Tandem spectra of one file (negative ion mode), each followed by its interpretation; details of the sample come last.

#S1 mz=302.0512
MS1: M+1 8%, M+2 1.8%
50-100%: m/z 151.0252 [C5H3N4O2-]
0-15%: m/z 108.0197 [C4H2N3O-]
Annotation?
Likely formula C10H11N5O5 ([M+Na-2H]-, ion C10H9N5NaO5-). Likely class: Carboxylic acids and derivatives. This ion alone may not settle the call. (p = 0.92). RT 118 s. Energy setting: 35.

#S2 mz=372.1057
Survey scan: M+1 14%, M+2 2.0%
50-100%: m/z 128.0345 [C5H6NO3-]
Best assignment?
Level 4: C14H19N3O9 | [M-H]-. RT 129 s. Energy setting: 35.

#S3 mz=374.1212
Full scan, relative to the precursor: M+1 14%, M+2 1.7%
50-100%: m/z 88.0398 [C3H6NO2-]; 130.0502 [C5H8NO3-]
0-15%: m/z 243.0609 [C9H11N2O6-]
Best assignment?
Formula only (level 4): C14H21N3O9, [M-H]-. RT 141 s. Energy setting: 35.

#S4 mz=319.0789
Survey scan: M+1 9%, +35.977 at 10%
50-100%: m/z 75.0082 [C2H3O3-]
15-50%: m/z 243.0610 [C9H11N2O6- (C2H4O3 lost)]
0-15%: m/z 110.0241 [C5H4NO2-]; 200.0550 [C8H10NO5-]
Best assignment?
Tentative composition C11H15N2O9-. (p = 0.89). RT 126 s. Energy setting: 35.

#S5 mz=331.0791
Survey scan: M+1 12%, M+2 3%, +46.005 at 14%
50-100%: m/z 87.0081 [C3H3O3-]
0-15%: m/z 243.0608 [C9H11N2O6- (C3H4O3 lost)]
Best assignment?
Tentative composition C12H15N2O9-. (p = 0.67). RT 127 s. Energy setting: 35.

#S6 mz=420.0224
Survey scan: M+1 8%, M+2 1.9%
50-100%: m/z 211.0002 [C5H8O7P-]; 322.0431 [C9H13N3O8P- (H3PO4 lost)]
15-50%: m/z 78.9585 [O3P-]
0-15%: m/z 96.9690 [H2O4P-]; 110.0353 [C4H4N3O-]
Identity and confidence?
Formula C9H17N3O12P2 ([M-H]-), rings plus double bonds: 4. No structure assigned. RT 70 s. Energy setting: 35.

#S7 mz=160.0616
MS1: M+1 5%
50-100%: m/z 74.0242 [C2H4NO2- (C4H6O2 lost)]
15-50%: m/z 98.0241 [C4H4NO2- (C2H6O2 lost)]; 116.9277
0-15%: m/z 61.9879; 72.0448 [C3H6NO- (C3H4O3 lost)]; 78.9583; 98.0604 [C5H8NO- (CH2O3 lost)]; 114.0236; 116.0345 [C4H6NO3- (C2H4O lost)]; 127.8693; 160.0607 [C6H10NO4- (precursor)]
What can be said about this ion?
Likely formula C6H11NO4 ([M-H]-, ion C6H10NO4-). Likely class: Carboxylic acids and derivatives. (p = 0.98). RT 111 s. Energy setting: 35.
Chance of each structure for C6H11NO4 [M-H]-: 25% N-acetyl-threonine, CC(=O)NC(C(=O)O)C(C)O | 5% 3-hydroxybutyroyl glycine, CC(O)CC(=O)NCC(=O)O | 70% other

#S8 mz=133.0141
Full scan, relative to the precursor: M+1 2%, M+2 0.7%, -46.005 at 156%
50-100%: m/z 115.0029 [C4H3O4- (H2O lost)]
15-50%: m/z 71.0132 [C3H3O2- (CH2O3 lost)]; 78.9584; 96.9690; 100.9329; 115.9200; 133.0134 [C4H5O5- (precursor)]
0-15%: m/z 72.9923 [C2HO3- (C2H4O2 lost)]; 75.0079 [C2H3O3- (C2H2O2 lost)]; 89.0237 [C3H5O3- (CO2 lost)]; 99.9250
What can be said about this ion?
Composition C4H5O5-; not identified further. (p = 1.00). RT 142 s. Energy setting: 35.

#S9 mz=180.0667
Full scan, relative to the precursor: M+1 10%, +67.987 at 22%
50-100%: m/z 119.0494 [C8H7O- (CH3NO2 lost)]; 163.0391 [C9H7O3- (NH3 lost)]; 180.0656 [C9H10NO3- (precursor)]
15-50%: m/z 72.0085 [C2H2NO2-]; 93.0339 [C6H5O- (C3H5NO2 lost)]
0-15%: m/z 107.0495 [C7H7O- (C2H3NO2 lost)]; 136.0757 [C8H10NO- (CO2 lost)]; 138.0187
Identity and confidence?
Putatively Tyrosine (C9H11NO3, [M-H]-): NC(Cc1ccc(O)cc1)C(=O)O Could also be 3-Hydroxyphenylalanine (NC(Cc1cccc(O)c1)C(=O)O). Compound class: Organic acids and derivatives > Carboxylic acids and derivatives. RT 124 s. Energy setting: 35.

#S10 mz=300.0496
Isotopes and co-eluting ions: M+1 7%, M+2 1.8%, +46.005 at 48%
50-100%: m/z 78.9584 [O3P-]; 96.9690 [H2O4P-]
15-50%: m/z 300.0479 [C8H15NO9P- (precursor)]
0-15%: m/z 138.9793 [C2H4O5P-]; 199.0002 [C4H8O7P-]
What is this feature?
Composition C8H15NO9P-; not identified further. Likely class: Organooxygen compounds. (p = 1.00). RT 87 s. Energy setting: 35.

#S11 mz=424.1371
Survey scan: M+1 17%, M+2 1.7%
50-100%: m/z 180.0656 [C9H10NO3-]; 243.0610 [C9H11N2O6-]
15-50%: m/z 110.0240 [C5H4NO2-]; 200.0554 [C8H10NO5-]
0-15%: m/z 111.0193 [C4H3N2O2-]; 119.0495 [C8H7O-]; 140.0345 [C6H6NO3-]; 152.0344 [C7H6NO3-]; 163.0391 [C9H7O3-]
Which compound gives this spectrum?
Ion C18H22N3O9-; neutral C18H23N3O9, RDBE 9; structure open. RT 124 s. Energy setting: 35.

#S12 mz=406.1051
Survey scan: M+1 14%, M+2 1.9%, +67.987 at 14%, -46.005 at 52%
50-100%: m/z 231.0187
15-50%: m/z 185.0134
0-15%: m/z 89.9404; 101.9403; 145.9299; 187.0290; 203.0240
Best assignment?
Not annotated. RT 142 s. Energy setting: 35.

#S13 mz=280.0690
50-100%: m/z 151.0252 [C5H3N4O2-]
15-50%: m/z 244.0647
0-15%: m/z 108.0197 [C4H2N3O-]; 111.0193 [C4H3N2O2-]; 112.0225
Best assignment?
Likely formula C10H11N5O5 ([M-H]-, ion C10H10N5O5-). Likely class: Carboxylic acids and derivatives. (p = 0.95). RT 123 s. Energy setting: 35.

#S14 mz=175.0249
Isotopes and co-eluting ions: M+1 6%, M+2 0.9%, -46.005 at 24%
50-100%: m/z 87.0081 [C3H3O3- (C3H4O3 lost)]; 115.0029 [C4H3O4- (C2H4O2 lost)]
15-50%: m/z 175.0238 [C6H7O6- (precursor)]
0-15%: m/z 71.0133 [C3H3O2-]
Which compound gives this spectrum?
Composition C6H7O6-; not identified further. Likely class: Dihydrofurans. (p = 1.00). RT 62 s. Energy setting: 35.

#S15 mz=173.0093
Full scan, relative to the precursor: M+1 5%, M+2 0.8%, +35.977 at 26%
50-100%: m/z 96.9689; 112.9872 [C4HO4- (C2H4O2 lost)]; 142.9977 [C5H3O5- (CH2O lost)]
15-50%: m/z 71.0132 [C3H3O2-]; 78.9584; 99.0080 [C4H3O3- (C2H2O3 lost)]; 124.9872; 128.8773
0-15%: m/z 65.9879; 87.0081 [C3H3O3- (C3H2O3 lost)]; 96.9925 [C4HO3- (C2H4O3 lost)]; 113.0042; 173.0078 [C6H5O6- (precursor)]
What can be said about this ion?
Composition C6H5O6-; not identified further. (p = 1.00). RT 60 s. Energy setting: 35.

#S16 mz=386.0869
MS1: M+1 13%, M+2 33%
50-100%: m/z 87.0081 [C3H3O3-]
15-50%: m/z 170.0448 [C7H8NO4-]; 350.1074 [C13H20NO10- (HCl lost)]
0-15%: m/z 98.0605 [C5H8NO-]
Annotation?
Likely formula C13H21NO10 ([M+Cl]-, ion C13H21ClNO10-). Likely class: Organooxygen compounds. (p = 0.93). RT 92 s. Energy setting: 35.
Chance of each structure for C13H21NO10 [M+Cl]-: 19% N-Acetyl-9-O-acetylneuraminic acid, CC(=O)NC1C(O)CC(O)(C(=O)O)OC1C(O)C(O)COC(C)=O | 6% CC(=O)NC(C(O)CC(=O)C(=O)O)C(O)C(O)C(O)COC(C)=O | 5% 7-O-Acetyl-N-acetylneuraminic acid, CC(=O)NC1C(O)CC(O)(C(=O)O)OC1C(OC(C)=O)C(O)CO | 5% CC(=O)NC1C(O)CC(O)(C(=O)O)OC1C(O)C(O)C(O)C(C)=O | 3% CC(=O)N(C(C)=O)C1C(O)CC(O)(C(=O)O)OC1C(O)C(O)CO | 62% other

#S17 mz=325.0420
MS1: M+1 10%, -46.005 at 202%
50-100%: m/z 151.0253 [C5H3N4O2-]
15-50%: m/z 80.9162
0-15%: m/z 80.9741; 101.9402; 108.0197 [C4H2N3O-]
Best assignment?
Composition C10H6N8NaO4-; not identified further. This ion alone may not settle the call. (p = 0.92). RT 119 s. Energy setting: 35.

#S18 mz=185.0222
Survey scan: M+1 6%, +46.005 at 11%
50-100%: m/z 78.9584 [O3P-]; 110.9845 [CH4O4P- (C3H6O2 lost)]
15-50%: m/z 116.9277; 138.8892; 185.0211 [C4H10O6P- (precursor)]
0-15%: m/z 94.8995; 96.9688 [H2O4P- (C4H8O2 lost)]; 99.9250; 140.8988; 152.9943 [C3H6O5P- (CH4O lost)]
Annotation?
Composition C4H10O6P-; not identified further. Likely class: Organic phosphoric acids and derivatives. (p = 1.00). RT 108 s. Energy setting: 35.

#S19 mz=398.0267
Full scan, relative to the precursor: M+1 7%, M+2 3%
50-100%: m/z 300.0475 [C8H15NO9P- (H3PO4 lost)]
15-50%: m/z 78.9584 [O3P-]; 96.9690 [H2O4P-]
0-15%: m/z 199.0002 [C4H8O7P-]; 201.9349
Identity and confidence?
Composition C8H18NO13P2-; not identified further. (p = 0.96). RT 65 s. Energy setting: 35.

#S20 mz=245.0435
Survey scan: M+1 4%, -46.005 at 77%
50-100%: m/z 78.9584 [O3P-]; 152.9949 [C3H6O5P- (C3H8O3 lost)]; 245.0419 [C6H14O8P- (precursor)]
15-50%: m/z 171.0054 [C3H8O6P- (C3H6O2 lost)]
0-15%: m/z 96.9689 [H2O4P-]
Annotation?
Composition C6H14O8P-; not identified further. (p = 1.00). RT 83 s. Energy setting: 35.

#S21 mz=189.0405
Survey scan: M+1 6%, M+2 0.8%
50-100%: m/z 99.0081 [C4H3O3- (C3H6O3 lost)]; 129.0185 [C5H5O4- (C2H4O2 lost)]
15-50%: m/z 86.0003; 174.0158 [C6H6O6-•]; 189.0392 [C7H9O6- (precursor)]
0-15%: m/z 100.9326; 100.9526; 113.9949 [C4H2O4-•]; 144.8967; 160.8914
Which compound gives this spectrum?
Composition C7H9O6-; not identified further. (p = 0.99). RT 144 s. Energy setting: 35.

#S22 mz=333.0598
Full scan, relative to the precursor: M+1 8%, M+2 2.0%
50-100%: m/z 78.9585 [O3P-]; 115.0029 [C4H3O4-]; 152.9949 [C3H6O5P-]; 159.0097; 333.0575 [C9H18O11P- (precursor)]
15-50%: m/z 96.9690 [H2O4P-]; 241.0106 [C6H10O8P- (C3H8O3 lost)]
0-15%: m/z 71.0133 [C3H3O2-]; 85.0096; 111.0081 [C5H3O3-]; 133.0134 [C4H5O5-]; 145.0306; 171.0054 [C3H8O6P-]; 201.0202; 261.0410; 289.0359
Identity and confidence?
Likely formula C9H19O11P ([M-H]-, ion C9H18O11P-). (p = 0.99). RT 63 s. Energy setting: 35.
Chance of each structure for C9H19O11P [M-H]-: 33% Glycerylphosphoinositol, O=P(O)(OCC(O)CO)OC1C(O)C(O)C(O)C(O)C1O | 5% O=P(O)(OC(CO)CO)OC1C(O)C(O)C(O)C(O)C1O (in silico) | 62% other

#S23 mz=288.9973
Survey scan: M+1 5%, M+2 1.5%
50-100%: m/z 96.9689 [H2O4P-]
15-50%: m/z 78.9585 [O3P-]; 87.0082 [C3H3O3-]; 142.9978 [C5H3O5-]; 173.0082
0-15%: m/z 99.0081 [C4H3O3-]; 129.0186 [C5H5O4-]; 147.0291; 191.0188 [C6H7O7- (H3PO4 lost)]
Annotation?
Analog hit: 6-phosphogluconic acid | O=C(O)C(O)C(O)C(O)C(O)COP(=O)(O)O | [M-H]- | delta +13.9793 | +O -H2. So [M-H]- of C6H11O11P. Treat the relationship as a lead only. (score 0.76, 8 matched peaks). RT 61 s. Energy setting: 35.

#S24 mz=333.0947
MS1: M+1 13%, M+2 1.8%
50-100%: m/z 89.0238 [C3H5O3-]
0-15%: m/z 110.0240 [C5H4NO2-]; 243.0610 [C9H11N2O6- (C3H6O3 lost)]
What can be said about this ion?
Tentative composition C12H17N2O9-. (p = 0.60). RT 128 s. Energy setting: 35.

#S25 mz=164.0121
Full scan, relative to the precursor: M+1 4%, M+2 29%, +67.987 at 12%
50-100%: m/z 128.0345 [C5H6NO3- (HCl lost)]
0-15%: m/z 119.9067
Identity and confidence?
Composition C5H7ClNO3-; not identified further. (p = 0.99). RT 107 s. Energy setting: 35.
Chance of each structure: 28% Pyroglutamic acid, O=C1CCC(C(=O)O)N1 as [M+Cl]- | 14% 2-amino-5-chloro-5-oxopentanoic acid, NC(CCC(=O)Cl)C(=O)O as [M-H]- | 6% 4-(carbonochloridoylamino)butanoic acid, O=C(O)CCCNC(=O)Cl as [M-H]- | 3% 4-Oxoproline, O=C1CNC(C(=O)O)C1 as [M+Cl]- | 49% other

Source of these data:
Organism or sample type: Homo sapiens
MS platform: Thermo Fusion Tribrid Orbitrap
Treatment: none (non-IBD control)
Material: colon biopsy
Clinical group: non-IBD control
This injection: sample source: Biopsy; chromatography: Reversed phase; ACQUITY UPLC CSH C18 (100 x 1 mm, 1.7 um); factor: Control
Title: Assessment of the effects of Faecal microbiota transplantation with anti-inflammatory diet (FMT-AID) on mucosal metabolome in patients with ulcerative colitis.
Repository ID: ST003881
